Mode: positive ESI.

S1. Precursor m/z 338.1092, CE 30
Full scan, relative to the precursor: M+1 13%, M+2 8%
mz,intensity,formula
338.109,207,C13H24NO5S2+ precursor
176.056,999,C7H14NS2+
159.011,32,
144.084,192,C7H14NS+
96.081,228,C6H10N+
Annotation: Ion formula C13H24NO5S2+; adduct and structure open. Class: Organooxygen compounds. Eluted at 436 s.

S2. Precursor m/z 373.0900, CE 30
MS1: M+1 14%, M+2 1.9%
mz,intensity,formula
373.090,999,C14H22KO9+ precursor
172.022,38,
137.060,50,C8H9O2+
74.050,39,
Annotation: C14H22KO9+; most likely C14H22O9 as [M+K]+. No structure assigned. Another ion of the same compound would help confirm this. Eluted at 385 s.

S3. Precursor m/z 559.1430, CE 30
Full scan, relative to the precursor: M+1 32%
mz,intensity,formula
559.142,999,C25H28NaO13+ precursor
443.132,122,C21H24NaO9+
425.121,508,C21H22NaO8+
362.061,32,
229.047,71,C11H10NaO4+
207.065,386,C11H11O4+
205.049,93,C11H9O4+
175.039,226,C10H7O3+
147.044,44,C9H7O2+
119.049,31,C8H7O+
Annotation: C25H28NaO13+; most likely C25H28O13 as [M+Na]+. No structure assigned. Eluted at 378 s.

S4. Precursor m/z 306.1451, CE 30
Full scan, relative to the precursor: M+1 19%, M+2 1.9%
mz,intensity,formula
160.076,999,C10H10NO+
147.077,172,C5H11N2O3+
130.050,110,C5H8NO3+
Annotation: C15H20N3O4+; most likely C15H19N3O4 as [M+H]+. No structure assigned. Class: Carboxylic acids and derivatives. Eluted at 396 s.
Structure candidates for C15H19N3O4 [M+H]+, most likely first: NC(=O)CCC(NCCc1c[nH]c2ccc(O)cc12)C(=O)O (0.10) | NC(CCC(=O)NCCc1c[nH]c2ccc(O)cc12)C(=O)O (0.07) | something else (0.83)

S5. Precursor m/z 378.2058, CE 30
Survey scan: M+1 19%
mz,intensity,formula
378.206,166,C16H32N3O5S+ precursor
273.164,32,
132.084,999,C6H14NS+
84.081,238,C5H10N+
Annotation: C16H32N3O5S+; most likely C16H31N3O5S as [M+H]+. No structure assigned. Eluted at 384 s.

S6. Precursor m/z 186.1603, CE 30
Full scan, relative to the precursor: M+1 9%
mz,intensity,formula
186.160,184,C9H20N3O+ precursor
168.149,64,C9H18N3+ (loss of H2O)
155.118,99,C8H15N2O+ (loss of CH5N)
141.139,62,C8H17N2+ (loss of CH3NO)
110.096,94,C7H12N+ (loss of C2H8N2O)
86.096,86,C5H12N+
86.060,106,C4H8NO+
84.081,999,C5H10N+
72.081,183,C4H10N+
70.065,72,C4H8N+
Annotation: Ion formula C9H20N3O+; adduct and structure open. Class: Carboxylic acids and derivatives. Eluted at 427 s.

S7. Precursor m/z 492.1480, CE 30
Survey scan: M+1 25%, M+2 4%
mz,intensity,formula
492.148,999,C21H27NNaO11+ precursor
361.075,31,C12H18NaO11+
345.080,7,C12H18NaO10+
330.095,10,C15H17NNaO6+
289.089,16,C10H18NaO8+
123.031,10,C6H5NO2+•
Annotation: C21H27NNaO11+; most likely C21H27NO11 as [M+Na]+. No structure assigned. Eluted at 381 s.
Structure candidates for C21H27NO11 [M+Na]+, most likely first: O=C1OC(C(CO)OC2OC(CO)C(O)C(O)C2O)C(O)C1(O)Cc1c[nH]c2ccccc12 (0.48) | something else (0.52)

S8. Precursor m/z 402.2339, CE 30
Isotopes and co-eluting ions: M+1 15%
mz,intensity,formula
402.235,84,C16H36NO10+ precursor
195.123,999,C8H19O5+
177.112,32,
133.086,144,C6H13O3+
89.060,230,C4H9O2+
Annotation: C16H36NO10+ fits the precursor and fragments; [M+NH4]+ of C16H32O10. Structure not assigned. Eluted at 383 s.

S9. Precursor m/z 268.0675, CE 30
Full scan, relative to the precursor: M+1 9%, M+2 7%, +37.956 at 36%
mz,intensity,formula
268.068,124,C9H18NO4S2+ precursor
250.056,77,C9H16NO3S2+ (loss of H2O)
222.062,36,
204.069,622,C8H14NO3S+ (loss of CH4OS)
186.058,110,C8H12NO2S+ (loss of CH6O2S)
158.063,63,C7H12NOS+
147.048,999,C6H11O2S+
119.053,238,C5H11OS+
100.076,48,C5H10NO+
Annotation: C9H18NO4S2+; most likely C9H17NO4S2 as [M+H]+. No structure assigned. Class: Carboxylic acids and derivatives. Eluted at 418 s.

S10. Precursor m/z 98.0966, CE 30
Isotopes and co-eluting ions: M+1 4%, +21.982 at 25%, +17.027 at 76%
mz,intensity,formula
98.097,999,C6H12N+ precursor
81.070,39,C6H9+ (loss of NH3)
81.033,46,
70.065,565,C4H8N+ (loss of C2H4)
56.050,479,C3H6N+ (loss of C3H6)
55.055,66,C4H7+ (loss of C2H5N)
51.950,37,
Annotation: Ion formula C6H12N+; adduct and structure open. Eluted at 418 s.

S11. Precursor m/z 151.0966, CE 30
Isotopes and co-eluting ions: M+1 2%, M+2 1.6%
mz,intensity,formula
107.070,37,
89.060,999,C4H9O2+ (loss of C2H6O2)
Annotation: Ion formula C6H15O4+; adduct and structure open. Class: Organooxygen compounds. Eluted at 391 s.

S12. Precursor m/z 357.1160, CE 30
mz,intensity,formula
357.116,999,C14H22NaO9+ precursor
313.126,225,C13H22NaO7+ (loss of CO2)
289.054,121,C9H14NaO9+ (loss of C5H8)
287.039,41,
271.115,37,C11H20NaO6+ (loss of C3H2O3)
271.041,14,
245.064,40,C8H14NaO7+
195.123,55,C8H19O5+
133.086,39,C6H13O3+
89.060,35,C4H9O2+
Annotation: C14H22NaO9+; most likely C14H22O9 as [M+Na]+. No structure assigned. Eluted at 386 s.
Structure candidates for C14H22O9 [M+Na]+, most likely first: C=CC(C)(C)OC1OC(COC(=O)CC(=O)O)C(O)C(O)C1O (in silico) (0.07) | CC(C)=CCOC1OC(COC(=O)CC(=O)O)C(O)C(O)C1O (in silico) (0.05) | something else (0.88)

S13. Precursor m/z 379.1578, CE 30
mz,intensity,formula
379.158,999,C14H28NaO10+ precursor
217.105,60,C8H18NaO5+
133.087,7,
132.084,11,
Annotation: Ion formula C14H28NaO10+; adduct and structure open. Eluted at 383 s.

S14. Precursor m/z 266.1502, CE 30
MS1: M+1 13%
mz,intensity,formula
266.150,182,C13H20N3O3+ precursor
249.123,71,C13H17N2O3+ (loss of NH3)
248.140,999,C13H18N3O2+ (loss of H2O)
235.108,61,C12H15N2O3+ (loss of CH5N)
176.071,204,C10H10NO2+ (loss of C3H10N2O)
132.081,44,C9H10N+
129.102,287,C6H13N2O+
70.065,622,C4H8N+
Annotation: Ion formula C13H20N3O3+; adduct and structure open. Eluted at 374 s.

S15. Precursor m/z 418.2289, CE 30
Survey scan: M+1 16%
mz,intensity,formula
239.149,999,C10H23O6+
195.123,30,
177.112,78,C8H17O4+
151.096,44,C6H15O4+
133.086,407,C6H13O3+
89.060,543,C4H9O2+
85.028,37,
Annotation: C16H36NO11+; most likely C16H32O11 as [M+NH4]+. No structure assigned. Class: Organooxygen compounds. Eluted at 375 s.
Structure candidates for C16H32O11 [M+NH4]+, most likely first: OCCOCCOCCOCCOCCOC1OC(CO)C(O)C(O)C1O (in silico) (0.20) | something else (0.80)

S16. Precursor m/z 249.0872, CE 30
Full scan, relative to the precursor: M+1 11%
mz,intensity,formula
249.087,999,C12H13N2O4+ precursor
231.077,54,C12H11N2O3+ (loss of H2O)
221.092,111,C11H13N2O3+ (loss of CO)
203.081,61,C11H11N2O2+ (loss of CH2O2)
185.072,34,C11H9N2O+ (loss of CH2O2 + H2O)
175.087,169,C10H11N2O+ (loss of C2H2O3)
162.055,443,C9H8NO2+ (loss of C3H5NO2)
146.060,99,C9H8NO+
134.060,125,C8H8NO+
88.039,58,C3H6NO2+
Annotation: C12H13N2O4+; most likely C12H12N2O4 as [M+H]+. No structure assigned. Eluted at 393 s.
Structure candidates for C12H12N2O4 [M+H]+, most likely first: 2-formamido-3-(5-hydroxy-1H-indol-3-yl)propanoic acid, O=CNC(Cc1c[nH]c2ccc(O)cc12)C(=O)O (0.43) | something else (0.57)

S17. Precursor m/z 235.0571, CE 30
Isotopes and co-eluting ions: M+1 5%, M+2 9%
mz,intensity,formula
235.057,999,C8H15N2O2S2+ precursor
203.007,52,C7H9NO2S2+•
189.052,30,C7H13N2S2+ (loss of CH2O2)
172.043,24,C7H10NO2S+ (loss of CH5NS)
170.027,23,C7H8NO2S+ (loss of CH7NS)
145.020,39,
126.037,22,C6H8NS+
120.011,16,C3H6NO2S+
74.006,11,C2H4NS+
68.050,26,C4H6N+
Annotation: Level 4: C8H14N2O2S2 | [M+H]+. Eluted at 425 s.

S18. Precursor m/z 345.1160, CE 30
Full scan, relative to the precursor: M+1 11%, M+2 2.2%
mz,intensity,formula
345.116,999,C13H22NaO9+ precursor
301.126,134,C12H22NaO7+ (loss of CO2)
271.043,15,C9H12NaO8+ (loss of C4H10O)
259.116,24,C10H20NaO6+ (loss of C3H2O3)
227.054,8,
206.126,7,
198.112,13,
183.085,8,
182.082,15,
149.060,7,C9H9O2+
Annotation: C13H22NaO9+; most likely C13H22O9 as [M+Na]+. No structure assigned. Eluted at 386 s.
Structure candidates for C13H22O9 [M+Na]+, most likely first: CCCCOC1OC(COC(=O)CC(=O)O)C(O)C(O)C1O (in silico) (0.16) | CC(C)COC1OC(COC(=O)CC(=O)O)C(O)C(O)C1O (in silico) (0.04) | CCC(C)OC1OC(COC(=O)CC(=O)O)C(O)C(O)C1O (in silico) (0.03) | something else (0.77)

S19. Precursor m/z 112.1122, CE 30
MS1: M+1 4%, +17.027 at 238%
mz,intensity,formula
112.112,999,C7H14N+ precursor
84.081,394,C5H10N+ (loss of C2H4)
70.065,35,C4H8N+ (loss of C3H6)
Annotation: Ion formula C7H14N+; adduct and structure open. Possibly formed in the source. Eluted at 403 s.

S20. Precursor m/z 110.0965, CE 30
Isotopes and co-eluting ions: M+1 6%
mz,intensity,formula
110.097,999,C7H12N+ precursor
101.870,12,
93.070,108,C7H9+ (loss of NH3)
91.054,33,
83.086,55,C6H11+ (loss of HCN)
82.065,25,C5H8N+ (loss of C2H4)
69.094,13,
69.070,149,C5H9+ (loss of C2H3N)
67.055,24,C5H7+ (loss of C2H5N)
55.055,58,C4H7+ (loss of C3H5N)
Annotation: Ion formula C7H12N+; adduct and structure open. Class: Organonitrogen compounds. Eluted at 395 s.

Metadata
Species: Arabidopsis thaliana
MS platform: Thermo Q Exactive HF hybrid Orbitrap
Method: HILIC amide, positive mode
Material: plant tissue
Dataset: Arabidopsis Nit1 knockout metabolomics
Accession: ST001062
